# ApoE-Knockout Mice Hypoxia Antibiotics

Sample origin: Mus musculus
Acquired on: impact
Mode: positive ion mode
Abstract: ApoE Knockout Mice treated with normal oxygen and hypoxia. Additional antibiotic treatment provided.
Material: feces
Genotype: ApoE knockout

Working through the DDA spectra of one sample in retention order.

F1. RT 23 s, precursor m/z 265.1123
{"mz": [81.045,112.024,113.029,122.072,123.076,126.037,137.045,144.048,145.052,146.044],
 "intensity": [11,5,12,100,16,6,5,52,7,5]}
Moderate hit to Thiamine, Cc1ncc(C[n+]2csc(CCO)c2C)c(=N)[nH]1; C12H17N4OS as [M]+. The formula is firmer than the structure. Compound class: Organoheterocyclic compounds > Diazines.
Assigned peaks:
144.048 C6H10NOS+
126.037 C6H8NS+
122.072 C6H8N3+
81.045 C4H5N2+

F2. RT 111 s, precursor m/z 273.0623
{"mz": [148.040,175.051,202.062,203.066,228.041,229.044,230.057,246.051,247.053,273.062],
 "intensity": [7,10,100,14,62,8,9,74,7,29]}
Ion C12H9N4O4+, likely [M+H]+ of C12H8N4O4; structure open. Likely class: Pteridines and derivatives.
Possible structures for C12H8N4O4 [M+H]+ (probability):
10-methyl-2,4-dioxobenzo[g]pteridine-7-carboxylic acid, Cn1c2nc(=O)[nH]c(=O)c-2nc2cc(C(=O)O)ccc21 (0.25)
7-methyl-2,4-dioxo-1H-benzo[g]pteridine-8-carboxylic acid, Cc1cc2nc3c(=O)[nH]c(=O)[nH]c3nc2cc1C(=O)O (0.18)
8-methyl-2,4-dioxo-1H-benzo[g]pteridine-7-carboxylic acid, Cc1cc2nc3[nH]c(=O)[nH]c(=O)c3nc2cc1C(=O)O (0.11)
4-(2,6-dioxo-3,5-dihydropurin-8-yl)benzoic acid, O=C1NC(=O)C2N=C(c3ccc(C(=O)O)cc3)N=C2N1 (0.05)
something else (0.41)
Assigned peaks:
273.062 C12H9N4O4+ (precursor)
246.051 C11H8N3O4+ (HCN lost)
230.057 C11H8N3O3+ (HNCO lost)
228.041 C11H6N3O3+ (CH3NO lost)
202.062 C10H8N3O2+ (C2HNO2 lost)
175.051 C9H7N2O2+ (C3H2N2O2 lost)
148.040 C8H6NO2+

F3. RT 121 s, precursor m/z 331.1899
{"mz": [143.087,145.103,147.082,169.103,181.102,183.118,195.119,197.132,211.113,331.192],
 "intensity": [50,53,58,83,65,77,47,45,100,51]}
Composition C20H27O4+; not identified further.
Assigned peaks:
331.192 C20H27O4+ (precursor)
211.113 C15H15O+
197.132 C15H17+
183.118 C14H15+
181.102 C14H13+

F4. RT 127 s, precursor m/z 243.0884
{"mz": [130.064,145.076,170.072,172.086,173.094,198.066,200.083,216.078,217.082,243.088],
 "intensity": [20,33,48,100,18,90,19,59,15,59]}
Level 3: C12H10N4O2 | [M+H]+ | lumichrome or isomer | Cc1cc2nc3nc(O)nc(O)c3nc2cc1C. Compound class: Organoheterocyclic compounds / Pteridines and derivatives.
Assigned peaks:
243.088 C12H11N4O2+ (precursor)
216.078 C11H10N3O2+ (HCN lost)
200.083 C11H10N3O+ (HNCO lost)
198.066 C11H8N3O+ (CH3NO lost)
173.094 C10H11N3+•
172.086 C10H10N3+ (C2HNO2 lost)
170.072 C10H8N3+ (C2H3NO2 lost)
145.076 C9H9N2+ (C3H2N2O2 lost)

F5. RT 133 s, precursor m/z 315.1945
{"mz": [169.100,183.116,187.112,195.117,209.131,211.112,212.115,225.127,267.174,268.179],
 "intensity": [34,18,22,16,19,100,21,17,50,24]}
Composition C20H27O3+; not identified further.
Assigned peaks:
267.174 C19H23O+ (CH4O2 lost)
225.127 C16H17O+ (C4H10O2 lost)
211.112 C15H15O+
195.117 C15H15+
187.112 C13H15O+
183.116 C14H15+
